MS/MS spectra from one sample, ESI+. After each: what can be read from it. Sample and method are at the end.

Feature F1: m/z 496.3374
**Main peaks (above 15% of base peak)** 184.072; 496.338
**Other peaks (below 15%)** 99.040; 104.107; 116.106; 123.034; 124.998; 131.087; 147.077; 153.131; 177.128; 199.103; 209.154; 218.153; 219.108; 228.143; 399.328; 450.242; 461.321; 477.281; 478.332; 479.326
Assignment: Composition C24H51NO7P+; not identified further. Likely class: Glycerophospholipids. Retention 5.8 min.
Peak formulas, by exact mass: 496.338: precursor; 478.332: C24H49NO6P+ loss of H2O; 218.153: C14H20NO+; 209.154: C13H21O2+; 184.072: C5H15NO4P+; 177.128: C12H17O+; 124.998: C2H6O4P+; 116.106: C6H14NO+; 104.107: C5H14NO+

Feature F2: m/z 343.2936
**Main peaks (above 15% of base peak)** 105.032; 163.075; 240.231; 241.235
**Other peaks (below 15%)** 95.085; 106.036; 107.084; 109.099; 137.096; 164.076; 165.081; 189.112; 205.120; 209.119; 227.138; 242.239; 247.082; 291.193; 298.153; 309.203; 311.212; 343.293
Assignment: Composition C19H39N2O3+; not identified further. Likely class: Carboxylic acids and derivatives. Retention 4.6 min.
Peak formulas, by exact mass: 343.293: precursor; 240.231: C15H30NO+; 163.075: C10H11O2+; 105.032: C7H5O+

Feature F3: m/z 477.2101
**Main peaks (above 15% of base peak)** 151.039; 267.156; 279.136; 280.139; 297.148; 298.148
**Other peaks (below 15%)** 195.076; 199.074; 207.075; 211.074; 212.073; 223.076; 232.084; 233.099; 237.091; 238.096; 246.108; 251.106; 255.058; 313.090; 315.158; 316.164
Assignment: C25H33O9+; most likely C25H32O9 as [M+H]+. No structure assigned. Retention 3.2 min.
Peak formulas, by exact mass: 315.158: C19H23O4+; 313.090: C14H17O8+; 297.148: C19H21O3+; 279.136: C19H19O2+; 267.156: C15H23O4+; 251.106: C17H15O2+; 237.091: C16H13O2+; 233.099: C10H17O6+; 223.076: C15H11O2+; 211.074: C14H11O2+; 199.074: C13H11O2+; 151.039: C8H7O3+

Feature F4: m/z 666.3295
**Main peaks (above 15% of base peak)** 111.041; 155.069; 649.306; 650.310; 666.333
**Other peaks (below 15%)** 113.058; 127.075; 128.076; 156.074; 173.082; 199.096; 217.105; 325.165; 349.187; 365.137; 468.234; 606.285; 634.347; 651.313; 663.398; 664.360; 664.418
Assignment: C30H52NO15+; most likely C30H48O15 as [M+NH4]+. No structure assigned. Retention 4.8 min.
Peak formulas, by exact mass: 666.333: precursor; 649.306: C30H49O15+ loss of NH3; 365.137: C22H21O5+; 217.105: C10H17O5+; 155.069: C8H11O3+; 127.075: C7H11O2+
Candidates for C30H48O15 [M+NH4]+, with the chance of each: 0.21 O=C1CCCCC(=O)OCCOCCOC(=O)CCCCC(=O)OCCOCCOC(=O)CCCCC(=O)OCCOCCO1 (in silico); 0.79 something else

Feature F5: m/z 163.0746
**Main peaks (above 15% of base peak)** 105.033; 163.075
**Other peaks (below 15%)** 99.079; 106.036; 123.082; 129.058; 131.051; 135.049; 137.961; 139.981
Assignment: Composition C10H11O2+; not identified further. Retention 5.2 min.
Peak formulas, by exact mass: 163.075: precursor; 105.033: C7H5O+ loss of C3H6O
Candidates, with the chance of each: 0.10 Allyl benzoate, C=CCOC(=O)c1ccccc1 as [M+H]+; 0.10 Benzoylacetone, CC(=O)CC(=O)c1ccccc1 as [M+H]+; 0.06 3-hydroxypropyl benzoate, O=C(OCCCO)c1ccccc1 as [M+H-H2O]+; 0.74 something else

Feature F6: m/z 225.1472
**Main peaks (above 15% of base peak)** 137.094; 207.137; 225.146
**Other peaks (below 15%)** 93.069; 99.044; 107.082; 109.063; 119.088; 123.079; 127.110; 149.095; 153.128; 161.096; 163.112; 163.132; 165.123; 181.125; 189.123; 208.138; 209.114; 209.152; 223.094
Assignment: C13H21O3+; most likely C13H20O3 as [M+H]+. No structure assigned. Retention 3.1 min.
Peak formulas, by exact mass: 225.146: precursor; 209.114: C12H17O3+ loss of CH4; 207.137: C13H19O2+ loss of H2O; 163.112: C11H15O+ loss of C2H6O2; 161.096: C11H13O+ loss of C2H8O2; 149.095: C10H13O+ loss of C3H8O2; 137.094: C9H13O+ loss of C4H8O2; 127.110: C8H15O+ loss of C5H6O2; 123.079: C8H11O+; 109.063: C7H9O+; 99.044: C5H7O2+; 93.069: C7H9+

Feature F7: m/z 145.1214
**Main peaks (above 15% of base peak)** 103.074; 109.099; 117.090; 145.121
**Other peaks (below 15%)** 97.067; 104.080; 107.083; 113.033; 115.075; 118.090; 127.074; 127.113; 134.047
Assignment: C8H17O2+; most likely C8H16O2 as [M+H]+. No structure assigned. Retention 4.3 min.
Peak formulas, by exact mass: 145.121: precursor; 117.090: C6H13O2+ loss of C2H4; 115.075: C6H11O2+ loss of C2H6; 109.099: C8H13+ loss of 2 H2O; 103.074: C5H11O2+ loss of C3H6
Candidates for C8H16O2 [M+H]+, with the chance of each: 0.19 Valproic acid, CCCC(CCC)C(=O)O; 0.10 octanoate, CCCCCCCC(=O)O; 0.07 Methyl heptanoate, CCCCCCC(=O)OC; 0.05 2-Ethylhexanoic acid, CCCCC(CC)C(=O)O; 0.05 2-Methylheptanoic acid, CCCCCC(C)C(=O)O; 0.54 something else

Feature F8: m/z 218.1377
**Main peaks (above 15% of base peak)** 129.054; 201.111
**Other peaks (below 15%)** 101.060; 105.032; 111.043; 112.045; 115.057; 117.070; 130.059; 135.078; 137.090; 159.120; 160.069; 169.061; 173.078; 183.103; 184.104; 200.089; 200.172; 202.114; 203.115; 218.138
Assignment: C10H20NO4+; most likely C10H16O4 as [M+NH4]+. No structure assigned. Retention 3.4 min.
Peak formulas, by exact mass: 218.138: precursor; 201.111: C10H17O4+ loss of NH3; 129.054: C6H9O3+ loss of C4H11NO; 117.070: C9H9+; 111.043: C6H7O2+; 101.060: C5H9O2+
Candidates for C10H16O4 [M+NH4]+, with the chance of each: 0.16 1,6-dioxacyclododecane-7,12-dione, O=C1CCCCC(=O)OCCCCO1; 0.14 2,2-dimethyl-1,4-dioxecane-5,10-dione, CC1(C)COC(=O)CCCCC(=O)O1; 0.11 2,3-dimethyl-1,4-dioxecane-5,10-dione, CC1OC(=O)CCCCC(=O)OC1C; 0.59 something else

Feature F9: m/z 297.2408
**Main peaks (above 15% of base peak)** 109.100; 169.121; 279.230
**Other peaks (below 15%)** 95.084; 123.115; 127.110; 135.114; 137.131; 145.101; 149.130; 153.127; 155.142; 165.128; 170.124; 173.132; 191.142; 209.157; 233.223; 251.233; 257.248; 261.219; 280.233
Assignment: Composition C18H33O3+; not identified further. Retention 6.3 min.
Peak formulas, by exact mass: 279.230: C18H31O2+ loss of H2O; 261.219: C18H29O+ loss of 2 H2O; 251.233: C17H31O+ loss of CH2O2; 233.223: C17H29+ loss of CH2O2 + H2O; 169.121: C10H17O2+; 165.128: C11H17O+; 155.142: C10H19O+; 153.127: C10H17O+; 149.130: C11H17+; 145.101: C11H13+; 137.131: C10H17+; 135.114: C10H15+; 127.110: C8H15O+; 123.115: C9H15+; 109.100: C8H13+; 95.084: C7H11+

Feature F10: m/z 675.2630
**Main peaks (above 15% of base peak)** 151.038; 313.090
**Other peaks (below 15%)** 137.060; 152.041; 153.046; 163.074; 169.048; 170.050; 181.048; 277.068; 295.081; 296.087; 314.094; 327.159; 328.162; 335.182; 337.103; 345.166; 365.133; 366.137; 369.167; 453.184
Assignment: C34H43O14+; most likely C34H42O14 as [M+H]+. No structure assigned. Retention 3.5 min.
Peak formulas, by exact mass: 369.167: C22H25O5+; 345.166: C20H25O5+; 327.159: C20H23O4+; 313.090: C14H17O8+; 295.081: C14H15O7+; 181.048: C9H9O4+; 169.048: C8H9O4+; 163.074: C10H11O2+; 151.038: C8H7O3+; 137.060: C8H9O2+
Candidates for C34H42O14 [M+H]+, with the chance of each: 0.48 COc1cc(CC(CO)C(CO)Cc2ccc(OC3OC(COC(=O)c4ccc(O)c(OC)c4)C(O)C(O)C3O)c(OC)c2)ccc1O; 0.52 something else

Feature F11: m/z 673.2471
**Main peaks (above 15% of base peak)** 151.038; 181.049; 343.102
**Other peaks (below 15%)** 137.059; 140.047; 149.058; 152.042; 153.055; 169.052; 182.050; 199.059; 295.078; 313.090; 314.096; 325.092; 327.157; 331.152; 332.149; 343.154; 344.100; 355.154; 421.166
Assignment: Composition C34H41O14+; not identified further. Retention 3.4 min.
Peak formulas, by exact mass: 343.102: C15H19O9+; 331.152: C19H23O5+; 313.090: C14H17O8+; 199.059: C9H11O5+; 181.049: C9H9O4+; 151.038: C8H7O3+; 137.059: C8H9O2+

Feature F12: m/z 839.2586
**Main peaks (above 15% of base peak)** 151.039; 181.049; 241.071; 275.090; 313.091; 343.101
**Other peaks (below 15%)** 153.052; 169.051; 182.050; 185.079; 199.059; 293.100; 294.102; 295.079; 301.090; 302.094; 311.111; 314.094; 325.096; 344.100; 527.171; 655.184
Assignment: C38H47O21+; most likely C38H46O21 as [M+H]+. No structure assigned. Likely class: Tannins. Retention 3.2 min.
Peak formulas, by exact mass: 655.184: C29H35O17+; 527.171: C24H31O13+; 343.101: C15H19O9+; 313.091: C14H17O8+; 311.111: C15H19O7+; 301.090: C13H17O8+; 295.079: C14H15O7+; 293.100: C15H17O6+; 275.090: C15H15O5+; 241.071: C11H13O6+; 199.059: C9H11O5+; 185.079: C9H13O4+; 181.049: C9H9O4+; 153.052: C8H9O3+; 151.039: C8H7O3+

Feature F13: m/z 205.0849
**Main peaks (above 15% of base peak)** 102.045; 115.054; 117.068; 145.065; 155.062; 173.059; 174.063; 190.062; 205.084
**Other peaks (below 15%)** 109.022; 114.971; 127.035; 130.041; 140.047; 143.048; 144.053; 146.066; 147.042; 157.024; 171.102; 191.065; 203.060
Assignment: Composition C12H13O3+; not identified further. Retention 3.0 min.
Peak formulas, by exact mass: 205.084: precursor; 173.059: C11H9O2+ loss of CH4O; 147.042: C9H7O2+ loss of C3H6O; 145.065: C10H9O+ loss of C2H4O2; 143.048: C10H7O+ loss of C2H6O2; 117.068: C9H9+ loss of C3H4O3; 115.054: C9H7+ loss of C3H6O3

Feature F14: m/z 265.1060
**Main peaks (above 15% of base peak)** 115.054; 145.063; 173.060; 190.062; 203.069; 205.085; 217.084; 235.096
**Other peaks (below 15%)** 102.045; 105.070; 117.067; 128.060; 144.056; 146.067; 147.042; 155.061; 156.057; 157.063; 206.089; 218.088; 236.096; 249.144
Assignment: Composition C14H17O5+; not identified further. Retention 3.6 min.
Peak formulas, by exact mass: 235.096: C13H15O4+ loss of CH2O; 217.084: C13H13O3+ loss of CH4O2; 205.085: C12H13O3+ loss of C2H4O2; 203.069: C12H11O3+ loss of C2H6O2; 173.060: C11H9O2+ loss of C3H8O3; 157.063: C11H9O+; 147.042: C9H7O2+; 145.063: C10H9O+; 115.054: C9H7+; 105.070: C8H9+

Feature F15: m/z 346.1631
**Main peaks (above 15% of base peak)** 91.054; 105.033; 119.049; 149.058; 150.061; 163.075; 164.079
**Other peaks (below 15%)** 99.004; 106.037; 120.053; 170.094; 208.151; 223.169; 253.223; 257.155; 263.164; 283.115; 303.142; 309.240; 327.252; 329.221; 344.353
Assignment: C19H24NO5+; most likely C19H20O5 as [M+NH4]+. No structure assigned. Retention 5.7 min.
Peak formulas, by exact mass: 263.164: C16H23O3+ loss of C3HNO2; 257.155: C17H21O2+ loss of C2H3NO3; 170.094: C12H12N+; 163.075: C10H11O2+; 149.058: C9H9O2+; 119.049: C8H7O+; 105.033: C7H5O+; 91.054: C7H7+
Candidates for C19H20O5 [M+NH4]+, with the chance of each: 0.40 2-(2-benzoyloxyethoxy)ethyl 4-methylbenzoate, Cc1ccc(C(=O)OCCOCCOC(=O)c2ccccc2)cc1; 0.60 something else

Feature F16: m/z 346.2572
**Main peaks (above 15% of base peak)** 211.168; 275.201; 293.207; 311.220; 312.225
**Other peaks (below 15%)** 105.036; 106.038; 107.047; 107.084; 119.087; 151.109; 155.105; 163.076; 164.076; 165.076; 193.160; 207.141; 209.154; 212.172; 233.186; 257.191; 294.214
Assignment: C18H36NO5+; most likely C18H32O5 as [M+NH4]+. No structure assigned. Retention 3.8 min.
Peak formulas, by exact mass: 311.220: C18H31O4+ loss of H2O + NH3; 293.207: C18H29O3+ loss of 2 H2O + NH3; 275.201: C18H27O2+ loss of H9NO3; 257.191: C18H25O+ loss of H11NO4; 233.186: C16H25O+; 211.168: C13H23O2+; 165.076: C6H13O5+; 163.076: C10H11O2+; 155.105: C9H15O2+; 151.109: C10H15O+; 107.084: C8H11+; 107.047: C7H7O+

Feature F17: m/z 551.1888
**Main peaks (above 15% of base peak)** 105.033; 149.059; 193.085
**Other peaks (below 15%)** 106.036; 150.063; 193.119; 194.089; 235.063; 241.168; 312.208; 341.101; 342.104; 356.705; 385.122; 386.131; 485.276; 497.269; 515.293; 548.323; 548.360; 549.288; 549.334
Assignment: C30H31O10+; most likely C30H30O10 as [M+H]+. No structure assigned. Likely class: Benzene and substituted derivatives. Retention 6.0 min.
Peak formulas, by exact mass: 341.101: C19H17O6+; 193.085: C11H13O3+; 149.059: C9H9O2+; 105.033: C7H5O+
Candidates for C30H30O10 [M+H]+, with the chance of each: 0.22 O=C(OCCOCCOC(=O)c1ccccc1C(=O)OCCOCCOC(=O)c1ccccc1)c1ccccc1 (in silico); 0.78 something else

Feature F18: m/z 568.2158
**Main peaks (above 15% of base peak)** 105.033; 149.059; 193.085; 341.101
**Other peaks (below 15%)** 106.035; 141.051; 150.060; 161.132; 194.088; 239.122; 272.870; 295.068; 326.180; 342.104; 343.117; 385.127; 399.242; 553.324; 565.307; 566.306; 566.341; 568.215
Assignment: C30H34NO10+; most likely C30H30O10 as [M+NH4]+. No structure assigned. Likely class: Benzene and substituted derivatives. Retention 6.0 min.
Peak formulas, by exact mass: 568.215: precursor; 341.101: C19H17O6+; 193.085: C11H13O3+; 149.059: C9H9O2+; 105.033: C7H5O+
Candidates for C30H30O10 [M+NH4]+, with the chance of each: 0.15 O=C(OCCOCCOC(=O)c1ccccc1C(=O)OCCOCCOC(=O)c1ccccc1)c1ccccc1 (in silico); 0.06 O=C(OCCOCCOC(=O)c1ccc(C(=O)OCCOCCOC(=O)c2ccccc2)cc1)c1ccccc1 (in silico); 0.79 something else

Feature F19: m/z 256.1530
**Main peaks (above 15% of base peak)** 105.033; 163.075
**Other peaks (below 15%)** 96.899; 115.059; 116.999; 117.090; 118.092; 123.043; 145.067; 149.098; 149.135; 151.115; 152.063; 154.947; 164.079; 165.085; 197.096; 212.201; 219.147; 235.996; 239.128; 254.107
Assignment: C13H22NO4+; most likely C13H18O4 as [M+NH4]+. No structure assigned. Retention 4.1 min.
Peak formulas, by exact mass: 239.128: C13H19O4+ loss of NH3; 163.075: C10H11O2+ loss of C3H11NO2; 117.090: C6H13O2+; 105.033: C7H5O+
Candidates for C13H18O4 [M+NH4]+, with the chance of each: 0.28 1-(2-hydroxypropoxy)propan-2-yl benzoate, CC(O)COCC(C)OC(=O)c1ccccc1; 0.09 1-(1-hydroxypropan-2-yloxy)propan-2-yl benzoate, CC(CO)OCC(C)OC(=O)c1ccccc1; 0.07 2-(2-hydroxypropoxy)propyl benzoate, CC(O)COC(C)COC(=O)c1ccccc1; 0.03 2-(1-hydroxypropan-2-yloxy)propyl benzoate, CC(CO)OC(C)COC(=O)c1ccccc1; 0.53 something else

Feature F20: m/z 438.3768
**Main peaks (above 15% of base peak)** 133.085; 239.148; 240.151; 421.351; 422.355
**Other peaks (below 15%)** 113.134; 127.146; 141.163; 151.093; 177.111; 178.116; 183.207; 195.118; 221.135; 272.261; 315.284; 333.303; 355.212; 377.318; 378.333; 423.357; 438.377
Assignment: C23H52NO6+; most likely C23H48O6 as [M+NH4]+. No structure assigned. Likely class: Organooxygen compounds. Retention 6.7 min.
Peak formulas, by exact mass: 438.377: precursor; 421.351: C23H49O6+ loss of NH3; 239.148: C10H23O6+; 221.135: C10H21O5+; 127.146: C9H19+
Candidates for C23H48O6 [M+NH4]+, with the chance of each: 0.37 2-[2-[2-[2-(2-tridecoxyethoxy)ethoxy]ethoxy]ethoxy]ethanol, CCCCCCCCCCCCCOCCOCCOCCOCCOCCO; 0.03 CCCCCCCCCCC(C)COCCOCCOCCOCCOCCO (in silico); 0.60 something else

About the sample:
Organism or sample type: Homo sapiens
Instrument: maXis
Sample: material: skin swab
Title: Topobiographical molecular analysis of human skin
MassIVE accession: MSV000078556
